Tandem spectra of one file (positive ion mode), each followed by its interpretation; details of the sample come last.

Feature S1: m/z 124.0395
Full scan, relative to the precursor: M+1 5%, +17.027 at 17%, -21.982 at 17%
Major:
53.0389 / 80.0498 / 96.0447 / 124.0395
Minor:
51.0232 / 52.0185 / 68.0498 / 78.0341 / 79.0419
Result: nicotinic acid, C6H5NO2, [M+H]+, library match (level 2). SMILES O=C(O)c1cccnc1 The spectrum does not separate it from Isonicotinic acid (O=C(O)c1ccncc1). Class: Organoheterocyclic compounds / Pyridines and derivatives. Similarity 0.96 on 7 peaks. Eluted at 2.3 min. CE 40.
Fragment ions: 124.0395 precursor; 96.0447 C5H6NO+ (loss of CO); 80.0498 C5H6N+ (loss of CO2); 78.0341 C5H4N+ (loss of CH2O2); 68.0498 C4H6N+ (loss of C2O2); 53.0389 C4H5+ (loss of C2HNO2); 52.0185 C3H2N+ (loss of C3H4O2)

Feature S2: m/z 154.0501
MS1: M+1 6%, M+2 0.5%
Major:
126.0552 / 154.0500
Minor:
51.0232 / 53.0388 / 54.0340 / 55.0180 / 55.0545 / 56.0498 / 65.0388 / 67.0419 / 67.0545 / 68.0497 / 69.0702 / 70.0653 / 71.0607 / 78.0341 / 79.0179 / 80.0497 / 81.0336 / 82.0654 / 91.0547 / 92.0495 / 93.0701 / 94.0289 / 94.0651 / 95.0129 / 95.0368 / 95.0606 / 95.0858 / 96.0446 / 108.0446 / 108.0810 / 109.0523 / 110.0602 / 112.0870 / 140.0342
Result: Neutral formula C7H7NO3 ([M+H]+); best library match 1-Methyl-6-oxo-1,6-dihydropyridine-3-carboxylic acid, SMILES c1cc(C(=O)O)cn(C)c1=O. A positional isomer or stereoisomer could give the same spectrum. Compound class: Organoheterocyclic compounds > Pyridines and derivatives. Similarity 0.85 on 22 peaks. Eluted at 2.5 min. CE 40.
Fragment ions: 154.0500 precursor; 140.0342 C6H6NO3+ (loss of CH2); 126.0552 C6H8NO2+ (loss of CO); 110.0602 C6H8NO+ (loss of CO2); 108.0446 C6H6NO+ (loss of CH2O2); 96.0446 C5H6NO+ (loss of C2H2O2); 95.0129 C5H3O2+ (loss of C2H5NO); 94.0289 C5H4NO+ (loss of C2H4O2); 92.0495 C6H6N+ (loss of CH2O3); 82.0654 C5H8N+ (loss of C2O3); 80.0497 C5H6N+ (loss of C2H2O3); 78.0341 C5H4N+ (loss of C2H4O3); 65.0388 C5H5+ (loss of C2H3NO3); 55.0545 C4H7+ (loss of C3HNO3); 54.0340 C3H4N+ (loss of C4H4O3); 53.0388 C4H5+ (loss of C3H3NO3); 51.0232 C4H3+ (loss of C3H5NO3)

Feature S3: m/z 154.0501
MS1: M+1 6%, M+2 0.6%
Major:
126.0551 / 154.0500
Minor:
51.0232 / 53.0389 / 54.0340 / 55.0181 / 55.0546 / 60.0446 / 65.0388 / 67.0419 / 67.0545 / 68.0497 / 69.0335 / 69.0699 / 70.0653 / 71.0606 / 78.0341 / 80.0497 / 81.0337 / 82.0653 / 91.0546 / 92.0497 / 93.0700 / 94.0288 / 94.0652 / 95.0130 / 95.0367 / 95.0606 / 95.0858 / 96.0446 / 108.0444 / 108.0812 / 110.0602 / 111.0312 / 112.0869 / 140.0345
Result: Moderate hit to 1-Methyl-6-oxo-1,6-dihydropyridine-3-carboxylic acid, C(=O)(O)c1ccc(=O)n(C)c1; C7H7NO3 as [M+H]+. The formula is firmer than the structure. Compound class: Organoheterocyclic compounds > Pyridines and derivatives. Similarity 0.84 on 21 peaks. Eluted at 2.4 min. CE 40.
Fragment ions: 154.0500 precursor; 140.0345 C6H6NO3+ (loss of CH2); 126.0551 C6H8NO2+ (loss of CO); 110.0602 C6H8NO+ (loss of CO2); 108.0444 C6H6NO+ (loss of CH2O2); 96.0446 C5H6NO+ (loss of C2H2O2); 95.0130 C5H3O2+ (loss of C2H5NO); 94.0288 C5H4NO+ (loss of C2H4O2); 92.0497 C6H6N+ (loss of CH2O3); 82.0653 C5H8N+ (loss of C2O3); 80.0497 C5H6N+ (loss of C2H2O3); 78.0341 C5H4N+ (loss of C2H4O3); 65.0388 C5H5+ (loss of C2H3NO3); 55.0546 C4H7+ (loss of C3HNO3); 54.0340 C3H4N+ (loss of C4H4O3); 53.0389 C4H5+ (loss of C3H3NO3); 51.0232 C4H3+ (loss of C3H5NO3)

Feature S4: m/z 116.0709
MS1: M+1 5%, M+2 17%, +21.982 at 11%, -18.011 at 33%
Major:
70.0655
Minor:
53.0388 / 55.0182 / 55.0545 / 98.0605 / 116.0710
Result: Level 3: related to the [M+H]+ ion of 5-aminolevulinic acid, NCC(=O)CCC(=O)O, with -O (-15.9949 Da). Formula C5H9NO2, [M+H]+. Most simply one oxygen fewer (a deoxy form), position undetermined. The scaffold is a hypothesis. Eluted at 2.4 min. CE 40.
Fragment ions: 116.0710 precursor; 98.0605 C5H8NO+ (loss of H2O); 70.0655 C4H8N+ (loss of CH2O2); 55.0545 C4H7+ (loss of CH3NO2); 55.0182 C3H3O+ (loss of C2H7NO); 53.0388 C4H5+ (loss of CH5NO2)

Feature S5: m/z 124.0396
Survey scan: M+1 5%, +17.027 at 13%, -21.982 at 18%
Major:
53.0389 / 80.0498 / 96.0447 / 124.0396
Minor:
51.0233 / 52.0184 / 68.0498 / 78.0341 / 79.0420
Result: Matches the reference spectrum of nicotinic acid. Formula C6H5NO2, ion [M+H]+, structure O=C(O)c1cccnc1. Could also be Isonicotinic acid (O=C(O)c1ccncc1). Belongs to Organoheterocyclic compounds / Pyridines and derivatives. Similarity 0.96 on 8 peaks. Eluted at 2.2 min. CE 40.
Fragment ions: 124.0396 precursor; 96.0447 C5H6NO+ (loss of CO); 80.0498 C5H6N+ (loss of CO2); 78.0341 C5H4N+ (loss of CH2O2); 68.0498 C4H6N+ (loss of C2O2); 53.0389 C4H5+ (loss of C2HNO2); 52.0184 C3H2N+ (loss of C3H4O2)

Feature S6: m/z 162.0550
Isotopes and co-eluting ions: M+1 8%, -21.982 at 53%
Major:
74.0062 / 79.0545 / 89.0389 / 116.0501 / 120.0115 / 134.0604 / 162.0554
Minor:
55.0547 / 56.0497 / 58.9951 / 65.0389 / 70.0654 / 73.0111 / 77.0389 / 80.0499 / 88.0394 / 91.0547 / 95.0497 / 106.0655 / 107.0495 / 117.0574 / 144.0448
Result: Likely formula C9H7NO2 ([M+H]+, ion C9H8NO2+). Eluted at 2.2 min. CE 40.
Fragment ions: 162.0554 precursor; 144.0448 C9H6NO+ (loss of H2O); 134.0604 C8H8NO+ (loss of CO); 116.0501 C8H6N+ (loss of CH2O2); 107.0495 C7H7O+ (loss of C2HNO); 106.0655 C7H8N+ (loss of C2O2); 95.0497 C6H7O+ (loss of C3HNO); 91.0547 C7H7+ (loss of C2HNO2); 89.0389 C7H5+ (loss of C2H3NO2); 80.0499 C5H6N+ (loss of C4H2O2); 79.0545 C6H7+ (loss of C3HNO2); 77.0389 C6H5+ (loss of C3H3NO2); 65.0389 C5H5+ (loss of C4H3NO2)

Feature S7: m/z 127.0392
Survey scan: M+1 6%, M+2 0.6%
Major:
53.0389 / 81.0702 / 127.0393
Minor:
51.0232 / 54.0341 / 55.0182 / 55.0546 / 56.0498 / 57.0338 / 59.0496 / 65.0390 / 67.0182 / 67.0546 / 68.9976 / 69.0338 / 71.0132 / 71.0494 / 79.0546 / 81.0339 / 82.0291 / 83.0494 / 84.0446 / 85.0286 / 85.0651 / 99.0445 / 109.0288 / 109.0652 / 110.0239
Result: Ion formula C6H7O3+; adduct and structure open. Class: Pyrans. Eluted at 2.4 min. CE 40.
Fragment ions: 127.0393 precursor; 109.0288 C6H5O2+ (loss of H2O); 99.0445 C5H7O2+ (loss of CO); 81.0339 C5H5O+ (loss of CH2O2); 71.0494 C4H7O+ (loss of C2O2); 71.0132 C3H3O2+ (loss of C3H4O); 68.9976 C3HO2+ (loss of C3H6O); 67.0182 C4H3O+ (loss of C2H4O2); 57.0338 C3H5O+ (loss of C3H2O2); 55.0546 C4H7+ (loss of C2O3); 55.0182 C3H3O+ (loss of C3H4O2); 53.0389 C4H5+ (loss of C2H2O3); 51.0232 C4H3+ (loss of C2H4O3)

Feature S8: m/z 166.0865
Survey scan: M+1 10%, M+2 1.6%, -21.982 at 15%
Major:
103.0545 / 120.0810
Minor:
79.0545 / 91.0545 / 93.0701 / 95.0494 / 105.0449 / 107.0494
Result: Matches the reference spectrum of Phenylalanine. Formula C9H11NO2, ion [M+H]+, structure NC(Cc1ccccc1)C(=O)O. Class: Carboxylic acids and derivatives. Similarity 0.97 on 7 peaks. Eluted at 2.5 min. CE 40.
Fragment ions: 120.0810 C8H10N+ phenylalanine immonium; 107.0494 C7H7O+ (loss of C2H5NO); 103.0545 C8H7+ (loss of CH5NO2); 95.0494 C6H7O+ (loss of C3H5NO); 93.0701 C7H9+ from *Cc1ccccc1; 91.0545 C7H7+ benzyl/tropylium; 79.0545 C6H7+ from *c1ccccc1

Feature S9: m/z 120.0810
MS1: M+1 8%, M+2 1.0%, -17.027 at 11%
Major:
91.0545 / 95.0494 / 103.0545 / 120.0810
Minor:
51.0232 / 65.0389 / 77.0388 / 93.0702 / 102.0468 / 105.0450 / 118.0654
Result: Ion formula C8H10N+; adduct and structure open. May be an in-source fragment. Eluted at 2.5 min. CE 40.
Fragment ions: 120.0810 precursor; 103.0545 C8H7+ (loss of NH3); 93.0702 C7H9+ (loss of HCN); 91.0545 C7H7+ (loss of CH3N); 77.0388 C6H5+ (loss of C2H5N); 65.0389 C5H5+ (loss of C3H5N); 51.0232 C4H3+ (loss of C4H7N)

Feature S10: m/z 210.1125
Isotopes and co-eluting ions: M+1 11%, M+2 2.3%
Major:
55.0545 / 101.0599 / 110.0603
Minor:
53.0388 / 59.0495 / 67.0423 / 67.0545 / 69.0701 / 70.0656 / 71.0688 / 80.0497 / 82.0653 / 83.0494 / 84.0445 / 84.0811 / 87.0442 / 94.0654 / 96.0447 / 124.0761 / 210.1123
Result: Ion formula C11H16NO3+; adduct and structure open. Eluted at 2.3 min. CE 40.
Fragment ions: 210.1123 precursor; 110.0603 C6H8NO+ (loss of C5H8O2); 101.0599 C5H9O2+ (loss of C6H7NO); 96.0447 C5H6NO+ (loss of C6H10O2); 83.0494 C5H7O+ (loss of C6H9NO2); 82.0653 C5H8N+ (loss of C6H8O3); 70.0656 C4H8N+ (loss of C7H8O3); 59.0495 C3H7O+ (loss of C8H9NO2); 55.0545 C4H7+ (loss of C7H9NO3)
Ranked candidates for C11H15NO3 [M+H]+: 5-(4-methyl-2-oxo-1-pyridinyl)pentanoic acid, Cc1ccn(CCCCC(=O)O)c(=O)c1, p=6%; 5-(3-methyl-2-oxo-1-pyridinyl)pentanoic acid, Cc1cccn(CCCCC(=O)O)c1=O, p=4%; something else, p=90%

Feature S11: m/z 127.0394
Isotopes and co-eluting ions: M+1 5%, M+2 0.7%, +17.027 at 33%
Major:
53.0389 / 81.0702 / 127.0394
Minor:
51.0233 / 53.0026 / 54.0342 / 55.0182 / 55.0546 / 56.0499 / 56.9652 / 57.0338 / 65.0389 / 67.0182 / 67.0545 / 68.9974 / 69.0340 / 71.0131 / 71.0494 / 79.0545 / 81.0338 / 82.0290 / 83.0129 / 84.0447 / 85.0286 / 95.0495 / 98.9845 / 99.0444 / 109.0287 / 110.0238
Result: Ion formula C6H7O3+; adduct and structure open. Class: Pyrans. Eluted at 2.1 min. CE 40.
Fragment ions: 127.0394 precursor; 109.0287 C6H5O2+ (loss of H2O); 99.0444 C5H7O2+ (loss of CO); 81.0338 C5H5O+ (loss of CH2O2); 71.0494 C4H7O+ (loss of C2O2); 71.0131 C3H3O2+ (loss of C3H4O); 68.9974 C3HO2+ (loss of C3H6O); 67.0182 C4H3O+ (loss of C2H4O2); 57.0338 C3H5O+ (loss of C3H2O2); 55.0546 C4H7+ (loss of C2O3); 55.0182 C3H3O+ (loss of C3H4O2); 53.0389 C4H5+ (loss of C2H2O3); 51.0233 C4H3+ (loss of C2H4O3)

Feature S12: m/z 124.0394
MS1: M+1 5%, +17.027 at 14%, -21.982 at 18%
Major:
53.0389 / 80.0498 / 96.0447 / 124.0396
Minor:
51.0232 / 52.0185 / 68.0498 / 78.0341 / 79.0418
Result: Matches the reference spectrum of nicotinic acid. Formula C6H5NO2, ion [M+H]+, structure O=C(O)c1cccnc1. The isomer Isonicotinic acid (O=C(O)c1ccncc1) fits about as well. (Organoheterocyclic compounds > Pyridines and derivatives). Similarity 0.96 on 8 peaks. Eluted at 2.5 min. CE 40.
Fragment ions: 124.0396 precursor; 96.0447 C5H6NO+ (loss of CO); 80.0498 C5H6N+ (loss of CO2); 78.0341 C5H4N+ (loss of CH2O2); 68.0498 C4H6N+ (loss of C2O2); 53.0389 C4H5+ (loss of C2HNO2); 52.0185 C3H2N+ (loss of C3H4O2)

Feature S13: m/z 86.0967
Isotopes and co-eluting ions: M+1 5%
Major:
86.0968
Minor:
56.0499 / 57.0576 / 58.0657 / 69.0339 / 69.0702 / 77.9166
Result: Ion formula C5H12N+; adduct and structure open. Eluted at 2.4 min. CE 40.
Fragment ions: 86.0968 precursor; 69.0702 C5H9+ (loss of NH3); 58.0657 C3H8N+ (loss of C2H4); 56.0499 C3H6N+ (loss of C2H6)

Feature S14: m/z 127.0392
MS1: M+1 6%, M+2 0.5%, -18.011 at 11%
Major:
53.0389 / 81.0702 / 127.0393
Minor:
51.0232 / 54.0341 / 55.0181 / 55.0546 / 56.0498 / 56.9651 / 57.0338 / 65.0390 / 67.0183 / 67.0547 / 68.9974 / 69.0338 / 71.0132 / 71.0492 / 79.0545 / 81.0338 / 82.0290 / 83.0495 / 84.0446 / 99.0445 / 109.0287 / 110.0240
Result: Ion formula C6H7O3+; adduct and structure open. Class: Pyrans. Eluted at 2.5 min. CE 40.
Fragment ions: 127.0393 precursor; 109.0287 C6H5O2+ (loss of H2O); 81.0338 C5H5O+ (loss of CH2O2); 71.0492 C4H7O+ (loss of C2O2); 68.9974 C3HO2+ (loss of C3H6O); 67.0183 C4H3O+ (loss of C2H4O2); 57.0338 C3H5O+ (loss of C3H2O2); 55.0181 C3H3O+ (loss of C3H4O2); 53.0389 C4H5+ (loss of C2H2O3); 51.0232 C4H3+ (loss of C2H4O3)

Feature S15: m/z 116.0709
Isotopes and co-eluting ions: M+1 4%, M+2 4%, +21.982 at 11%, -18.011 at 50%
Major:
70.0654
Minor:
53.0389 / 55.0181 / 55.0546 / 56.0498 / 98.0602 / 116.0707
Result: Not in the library, but it fragments like 5-aminolevulinic acid (NCC(=O)CCC(=O)O) offset by -15.9949 = -O. Ion C5H10NO2+, neutral C5H9NO2. Most simply one oxygen fewer (a deoxy form), position undetermined. Treat the relationship as a lead only. Eluted at 2.2 min. CE 40.
Fragment ions: 116.0707 precursor; 98.0602 C5H8NO+ (loss of H2O); 70.0654 C4H8N+ (loss of CH2O2); 56.0498 C3H6N+ (loss of C2H4O2); 55.0546 C4H7+ (loss of CH3NO2); 55.0181 C3H3O+ (loss of C2H7NO); 53.0389 C4H5+ (loss of CH5NO2)

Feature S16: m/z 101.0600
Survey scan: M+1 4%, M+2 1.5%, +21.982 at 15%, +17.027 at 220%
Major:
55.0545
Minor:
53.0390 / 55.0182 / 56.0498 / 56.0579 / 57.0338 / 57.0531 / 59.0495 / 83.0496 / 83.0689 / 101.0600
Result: Ion formula C5H9O2+; adduct and structure open. Eluted at 2.2 min. CE 40.
Fragment ions: 101.0600 precursor; 83.0496 C5H7O+ (loss of H2O); 59.0495 C3H7O+ (loss of C2H2O); 57.0338 C3H5O+ (loss of C2H4O); 55.0545 C4H7+ (loss of CH2O2); 53.0390 C4H5+ (loss of CH4O2)

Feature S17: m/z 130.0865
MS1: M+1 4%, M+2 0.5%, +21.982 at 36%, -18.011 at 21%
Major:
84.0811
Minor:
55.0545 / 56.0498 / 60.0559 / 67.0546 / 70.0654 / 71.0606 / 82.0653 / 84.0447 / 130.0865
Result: Likely formula C6H11NO2 ([M+H]+, ion C6H12NO2+). Class: Carboxylic acids and derivatives. Eluted at 2.3 min. CE 40.
Fragment ions: 130.0865 precursor; 84.0811 C5H10N+ (loss of CH2O2); 84.0447 C4H6NO+ (loss of C2H6O); 56.0498 C3H6N+ (loss of C3H6O2)
Ranked candidates for C6H11NO2 [M+H]+: Pipecolic acid, O=C(O)C1CCCCN1, p=38%; cycloleucine, NC1(C(=O)O)CCCC1, p=4%; N-Methyl-L-proline, CN1CCCC1C(=O)O, p=4%; something else, p=54%

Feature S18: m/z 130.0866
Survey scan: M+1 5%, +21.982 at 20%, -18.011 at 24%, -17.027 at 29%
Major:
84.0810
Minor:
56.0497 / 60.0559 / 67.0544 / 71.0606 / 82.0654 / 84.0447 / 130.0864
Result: Ion formula C6H12NO2+; adduct and structure open. Class: Carboxylic acids and derivatives. Eluted at 2.4 min. CE 40.
Fragment ions: 130.0864 precursor; 84.0810 C5H10N+ (loss of CH2O2); 56.0497 C3H6N+ (loss of C3H6O2)

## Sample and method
Sample origin: Homo sapiens
Acquired on: Thermo Fusion Tribrid Orbitrap
Extract: 80% methanol with 0.1% formic acid
Material: feces
Sample metadata: chromatography: Reversed phase; BEH C18 column (2.1 × 100 mm, 1.7 µm particle size; ); treatment: defined diet
Data set: Global profiling for human feces
